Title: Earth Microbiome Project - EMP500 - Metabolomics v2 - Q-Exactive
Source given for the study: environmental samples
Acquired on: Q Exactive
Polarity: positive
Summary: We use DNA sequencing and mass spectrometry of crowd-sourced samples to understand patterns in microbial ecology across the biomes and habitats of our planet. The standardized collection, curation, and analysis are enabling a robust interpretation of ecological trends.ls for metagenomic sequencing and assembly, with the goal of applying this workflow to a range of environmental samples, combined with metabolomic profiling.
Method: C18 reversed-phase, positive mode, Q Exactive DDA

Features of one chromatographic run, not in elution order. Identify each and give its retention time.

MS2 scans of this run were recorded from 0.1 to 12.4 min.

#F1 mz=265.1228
107.049 [100] C7H7O+
265.122 [76] C18H17O2+ precursor
133.065 [33] C9H9O+
121.065 [28] C8H9O+
171.081 [15] C12H11O+ loss of C6H6O
237.092 [13] C16H13O2+ loss of C2H4
210.068 [11] C14H10O2+•
250.099 [9]
247.075 [8]
93.070 [8] C7H9+
145.064 [7] C10H9O+
247.110 [7]
122.070 [6]
79.055 [5] C6H7+
217.873 [5]
54.020 [5]
What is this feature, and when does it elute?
The ion is C18H17O2+. Elutes at 3.21 min.
Possible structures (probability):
- 5,6,11,12-tetrahydrochrysene-2,8-diol, Oc1ccc2c(c1)CCC1=C2CCc2cc(O)ccc21 as [M+H]+ 0.06
- 3'-methyl-2,2'-spirobi[1,3-dihydroindene]-1',5,5'-triol, CC1c2cc(O)ccc2C(O)C12Cc1ccc(O)cc1C2 as [M+H-H2O]+ 0.04
- none of these 0.90

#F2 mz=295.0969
295.096 [100] C18H15O4+ precursor
267.102 [54] C17H15O3+ loss of CO
249.091 [24] C17H13O2+ loss of CH2O2
221.096 [14] C16H13O+ loss of C2H2O3
277.086 [6] C18H13O3+ loss of H2O
225.091 [6] C15H13O2+ loss of C3H2O2
107.049 [3] C7H7O+
109.101 [2]
95.086 [2]
207.080 [2] C15H11O+ loss of C3H4O3
218.139 [2]
123.116 [2]
117.959 [2]
117.012 [2]
Identity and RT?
The ion is C18H15O4+. Elutes at 3.47 min.

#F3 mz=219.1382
159.117 [100] C12H15+ loss of C2H4O2
219.138 [85] C14H19O2+ precursor
201.127 [34] C14H17O+ loss of H2O
183.117 [22] C14H15+ loss of 2 H2O
173.132 [17] C13H17+ loss of CH2O2
117.070 [15] C9H9+
145.101 [14] C11H13+ loss of C3H6O2
105.070 [14] C8H9+
157.101 [13] C12H13+ loss of C2H6O2
131.086 [12] C10H11+ loss of C4H8O2
147.080 [9] C10H11O+ loss of C4H8O
119.086 [9] C9H11+
155.086 [7] C12H11+ loss of C2H8O2
91.054 [5] C7H7+
81.070 [5] C6H9+
163.076 [4] C10H11O2+ loss of C4H8
159.081 [4]
173.096 [4]
133.102 [4]
163.111 [3]
79.054 [3]
93.070 [3]
Which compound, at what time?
The ion is C14H19O2+. Elutes at 4.14 min.

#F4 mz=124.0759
124.076 [100] C7H10NO+ precursor
96.081 [99] C6H10N+ loss of CO
69.034 [66] C4H5O+ loss of C3H5N
79.055 [22] C6H7+ loss of CH3NO
81.070 [18] C6H9+ loss of HNCO
97.008 [16]
55.935 [16]
56.050 [10] C3H6N+ loss of C4H4O
68.050 [9] C4H6N+ loss of C3H4O
96.044 [8] C5H6NO+ loss of C2H4
94.065 [7] C6H8N+ loss of CH2O
67.055 [7] C5H7+ loss of C2H3NO
83.060 [6]
76.873 [6]
106.066 [6] C7H8N+ loss of H2O
Which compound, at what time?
The ion is C7H10NO+. Elutes at 2.65 min.

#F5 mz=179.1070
119.086 [100] C9H11+ loss of C2H4O2
133.101 [29] C10H13+ loss of CH2O2
179.107 [20] C11H15O2+ precursor
91.054 [18] C7H7+ loss of C4H8O2
161.096 [15] C11H13O+ loss of H2O
137.096 [14] C9H13O+ loss of C2H2O
105.070 [5] C8H9+ loss of C3H6O2
117.070 [5] C9H9+ loss of C2H6O2
155.975 [3]
120.052 [2]
What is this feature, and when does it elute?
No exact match. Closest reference: 3-hydroxy-4,6-nonadienoic acid, CCC=CC=CC(O)CC(=O)O ([M+H-H2O]+ 153.0910), shifted by +26.0157 (+C2H2). Ion formula C11H15O2+. Probably C2H2 more (two carbons and a double bond); the site is not known. Treat the relationship as a lead only. Elutes at 2.77 min.

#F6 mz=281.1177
281.117 [100] C18H17O3+ precursor
107.049 [73] C7H7O+
263.107 [32] C18H15O2+ loss of H2O
187.075 [31] C12H11O2+ loss of C6H6O
133.065 [23] C9H9O+
161.060 [18] C10H9O2+
145.065 [15] C10H9O+
239.107 [10] C16H15O2+ loss of C2H2O
159.081 [4] C11H11O+
235.112 [3]
221.096 [2]
175.076 [2]
Annotation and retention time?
The ion is C18H17O3+. Elutes at 3.31 min.

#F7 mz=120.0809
120.081 [100] C8H10N+ precursor
103.054 [31] C8H7+ loss of NH3
97.008 [11]
93.070 [9] C7H9+ loss of HCN
91.054 [2] C7H7+ loss of CH3N
95.049 [2]
78.997 [1]
102.013 [1]
74.060 [1]
60.987 [1]
What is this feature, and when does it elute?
The ion is C8H10N+. Elutes at 0.54 min.

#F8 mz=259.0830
259.083 [100] C12H11N4O3+ precursor
232.072 [17] C11H10N3O3+ loss of HCN
188.082 [15] C10H10N3O+ loss of C2HNO2
216.077 [2] C11H10N3O2+ loss of HNCO
214.061 [2] C11H8N3O2+ loss of CH3NO
170.071 [2] C10H8N3+ loss of C2H3NO3
234.089 [1]
134.882 [1]
53.977 [1]
What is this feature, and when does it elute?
Likely formula C12H10N4O3 ([M+H]+, ion C12H11N4O3+). Elutes at 2.37 min.
Possible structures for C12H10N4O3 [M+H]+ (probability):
- 8-methoxy-7-methyl-1H-benzo[g]pteridine-2,4-dione, COc1cc2nc3[nH]c(=O)[nH]c(=O)c3nc2cc1C 0.10
- 11-hydroxylumichrome, Cc1cc2nc3[nH]c(=O)[nH]c(=O)c3nc2cc1CO 0.07
- none of these 0.83

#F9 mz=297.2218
297.221 [100] C21H29O+ precursor
279.211 [44] C21H27+ loss of H2O
85.065 [25] C5H9O+
95.086 [14] C7H11+
159.117 [14] C12H15+
145.101 [13] C11H13+
223.148 [13] C17H19+ loss of C4H10O
157.101 [13] C12H13+
215.143 [12] C15H19O+ loss of C6H10
183.117 [11] C14H15+
131.086 [10] C10H11+
197.133 [9] C15H17+
253.195 [9] C19H25+ loss of C2H4O
171.117 [9] C13H15+
107.086 [9] C8H11+
147.116 [9] C11H15+
237.164 [8] C18H21+ loss of C3H8O
81.070 [8] C6H9+
211.148 [7] C16H19+ loss of C5H10O
209.132 [7] C16H17+ loss of C5H12O
195.117 [7] C15H15+
143.086 [7] C11H11+
Annotation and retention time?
The ion is C21H29O+. Elutes at 3.04 min.

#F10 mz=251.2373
95.086 [100] C7H11+
81.070 [93] C6H9+
251.237 [79] C17H31O+ precursor
109.101 [36] C8H13+
67.055 [31] C5H7+
123.117 [27] C9H15+
83.086 [26] C6H11+
137.132 [24] C10H17+
69.070 [22] C5H9+
233.227 [17] C17H29+ loss of H2O
121.101 [15]
97.101 [14] C7H13+
55.055 [14] C4H7+
135.117 [11] C10H15+
149.132 [8] C11H17+
151.148 [8] C11H19+
93.070 [8] C7H9+
107.085 [8] C8H11+
111.117 [6] C8H15+
79.054 [6] C6H7+
163.148 [6] C12H19+ loss of C5H12O
57.070 [5] C4H9+
Annotation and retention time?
The ion is C17H31O+. Elutes at 4.17 min.

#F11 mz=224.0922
182.081 [100] C9H12NO3+ loss of C2H2O
164.071 [95] C9H10NO2+ loss of C2H4O2
122.060 [74] C7H8NO+
206.082 [10] C11H12NO3+ loss of H2O
165.055 [7] C9H9O3+ loss of C2H5NO
93.070 [6] C7H9+
139.096 [5]
168.820 [5]
89.954 [4]
Identity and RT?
Likely formula C11H13NO4 ([M+H]+, ion C11H14NO4+). Elutes at 2.33 min.
Possible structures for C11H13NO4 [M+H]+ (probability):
- 3-(3-acetamido-4-hydroxyphenyl)propanoic acid, CC(=O)Nc1cc(CCC(=O)O)ccc1O 0.26
- none of these 0.74

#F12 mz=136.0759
136.076 [100] C8H10NO+ precursor
108.081 [51] C7H10N+ loss of CO
91.054 [16] C7H7+ loss of CH3NO
56.965 [7]
93.070 [7] C7H9+ loss of HNCO
84.929 [6]
Annotation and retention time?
The ion is C8H10NO+. Elutes at 2.86 min.

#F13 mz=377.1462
243.088 [100] C12H11N4O2+
377.146 [88] C17H21N4O6+ precursor
69.034 [11] C4H5O+
172.087 [9] C10H10N3+
99.044 [9] C5H7O2+
57.034 [7] C3H5O+
216.077 [6] C11H10N3O2+
359.134 [5] C17H19N4O5+ loss of H2O
61.029 [5] C2H5O2+
71.050 [5] C4H7O+
81.034 [4] C5H5O+
75.044 [3] C3H7O2+
71.013 [3] C3H3O2+
217.923 [2]
Annotation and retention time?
Putatively Riboflavin (C17H20N4O6, [M+H]+): Cc1cc2nc3c(=O)[nH]c(=O)nc-3n(CC(O)C(O)C(O)CO)c2cc1C. Elutes at 2.49 min.

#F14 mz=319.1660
166.086 [100] C9H12NO2+
148.076 [86] C9H10NO+
194.081 [54] C10H12NO3+
273.159 [26] C16H21N2O2+ loss of CH2O2
301.155 [15] C17H21N2O3+ loss of H2O
124.076 [6] C7H10NO+
231.149 [6] C14H19N2O+ loss of C3H4O3
291.170 [6] C16H23N2O3+ loss of CO
259.144 [5] C15H19N2O2+ loss of C2H4O2
176.070 [4] C10H10NO2+
106.065 [4]
149.083 [3]
136.076 [2]
319.164 [2] C17H23N2O4+ precursor
132.080 [2]
Which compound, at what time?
Likely formula C17H22N2O4 ([M+H]+, ion C17H23N2O4+). Elutes at 3.55 min.

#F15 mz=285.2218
285.221 [100] C20H29O+ precursor
267.211 [31] C20H27+ loss of H2O
119.085 [14] C9H11+
131.086 [13] C10H11+
109.101 [12] C8H13+
81.070 [12] C6H9+
135.117 [11] C10H15+
147.117 [10] C11H15+
145.101 [10] C11H13+
171.116 [10] C13H15+
143.085 [9] C11H11+
215.977 [8]
197.133 [8] C15H17+ loss of C5H12O
211.148 [8] C16H19+ loss of C4H10O
95.086 [7] C7H11+
239.178 [7]
243.047 [7]
159.116 [7] C12H15+
173.133 [7] C13H17+
225.163 [7] C17H21+ loss of C3H8O
185.133 [7] C14H17+
107.085 [7] C8H11+
What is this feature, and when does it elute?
The ion is C20H29O+. Elutes at 3.78 min.

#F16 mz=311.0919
247.075 [100] C17H11O2+ loss of CH2O2 + H2O
311.092 [80] C18H15O5+ precursor
265.085 [16] C17H13O3+ loss of CH2O2
211.076 [11] C14H11O2+
237.092 [9] C16H13O2+ loss of C2H2O3
107.049 [8] C7H7O+
293.081 [7] C18H13O4+ loss of H2O
210.067 [5]
249.090 [5] C17H13O2+ loss of CH2O3
219.080 [4]
221.097 [3]
145.064 [3]
231.081 [3]
130.065 [2]
275.071 [2]
Identity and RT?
Likely formula C18H14O5 ([M+H]+, ion C18H15O5+). Elutes at 3.24 min.

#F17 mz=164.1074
164.107 [100] C10H14NO+ precursor
86.060 [42] C4H8NO+ loss of C6H6
79.055 [18] C6H7+ loss of C4H7NO
69.034 [12] C4H5O+ loss of C6H9N
113.964 [12]
136.112 [10] C9H14N+ loss of CO
96.081 [6] C6H10N+ loss of C4H4O
131.974 [5]
98.060 [4] C5H8NO+ loss of C5H6
81.070 [4] C6H9+ loss of C4H5NO
72.937 [4]
93.070 [4] C7H9+ loss of C3H5NO
141.079 [3]
55.944 [3]
Annotation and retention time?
The ion is C10H14NO+. Elutes at 2.64 min.

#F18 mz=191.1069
163.112 [100] C11H15O+ loss of CO
191.107 [56] C12H15O2+ precursor
131.085 [50] C10H11+ loss of C2H4O2
145.101 [39] C11H13+ loss of CH2O2
149.096 [38] C10H13O+ loss of C2H2O
135.117 [31] C10H15+ loss of C2O2
173.096 [16] C12H13O+ loss of H2O
79.054 [13] C6H7+
107.086 [12] C8H11+ loss of C4H4O2
119.085 [12] C9H11+ loss of C3H4O2
67.055 [12] C5H7+
147.080 [10] C10H11O+ loss of C2H4O
93.070 [9] C7H9+ loss of C5H6O2
121.101 [8]
117.070 [6] C9H9+ loss of C3H6O2
167.107 [6]
60.934 [6]
129.070 [6] C10H9+ loss of C2H6O2
116.966 [5]
68.037 [5]
Which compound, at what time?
The ion is C12H15O2+. Elutes at 2.70 min.

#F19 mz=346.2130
176.107 [100] C11H14NO+
152.107 [89] C9H14NO+
124.076 [43] C7H10NO+
150.092 [42] C9H12NO+
261.159 [39] C15H21N2O2+ loss of C4H7NO
126.091 [36] C7H12NO+
134.097 [31] C9H12N+
110.072 [24] C5H8N3+
156.077 [22] C6H10N3O2+
178.123 [21] C11H16NO+
346.212 [9] C19H28N3O3+ precursor
204.103 [7] C12H14NO2+
221.127 [7]
84.044 [7] C4H6NO+
110.060 [7] C6H8NO+
Which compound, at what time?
Tentative composition C19H28N3O3+. Elutes at 2.44 min.

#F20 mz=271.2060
271.206 [100] C19H27O+ precursor
253.195 [60] C19H25+ loss of H2O
95.086 [16] C7H11+
213.164 [14] C16H21+ loss of C3H6O
183.116 [11] C14H15+ loss of C5H12O
133.101 [9] C10H13+
173.133 [8] C13H17+ loss of C6H10O
121.101 [8]
243.211 [8] C18H27+ loss of CO
225.164 [7] C17H21+ loss of C2H6O
83.086 [7] C6H11+
107.086 [6] C8H11+
Annotation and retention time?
The ion is C19H27O+. Elutes at 2.99 min.

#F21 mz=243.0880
243.088 [100] C12H11N4O2+ precursor
172.087 [17] C10H10N3+ loss of C2HNO2
216.077 [16] C11H10N3O2+ loss of HCN
200.082 [3] C11H10N3O+ loss of HNCO
198.066 [2] C11H8N3O+ loss of CH3NO
218.093 [2]
174.103 [1]
190.097 [1]
Which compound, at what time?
Neutral formula C12H10N4O2 ([M+H]+); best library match lumichrome, SMILES Cc1cc2nc3[nH]c(=O)[nH]c(=O)c3nc2cc1C. Elutes at 3.27 min.

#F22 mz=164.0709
136.076 [100] C8H10NO+ loss of CO
164.071 [34] C9H10NO2+ precursor
113.964 [15]
86.060 [11]
131.975 [6]
69.034 [5] C4H5O+ loss of C5H5NO
140.070 [4]
93.070 [3]
107.846 [3]
100.024 [3]
161.918 [3]
90.948 [3]
56.994 [3]
72.905 [3]
Annotation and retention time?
The ion is C9H10NO2+. Elutes at 2.88 min.

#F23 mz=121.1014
121.101 [100]
93.070 [95] C7H9+ loss of C2H4
79.054 [77] C6H7+ loss of C3H6
67.055 [39] C5H7+ loss of C4H6
97.007 [7]
55.055 [6] C4H7+ loss of C5H6
105.070 [4] C8H9+ loss of CH4
91.054 [4] C7H7+ loss of C2H6
84.960 [3]
116.966 [3]
Annotation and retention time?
The ion is C9H13+. Elutes at 2.70 min.

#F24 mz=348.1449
295.096 [100] C18H15O4+ loss of 2 H2O + NH3
267.101 [39] C17H15O3+ loss of CH7NO3
249.091 [10] C17H13O2+ loss of CH9NO4
90.995 [5]
283.989 [5]
165.803 [5]
65.942 [4]
Annotation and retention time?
Likely formula C18H18O6 ([M+NH4]+, ion C18H22NO6+). Elutes at 3.46 min.
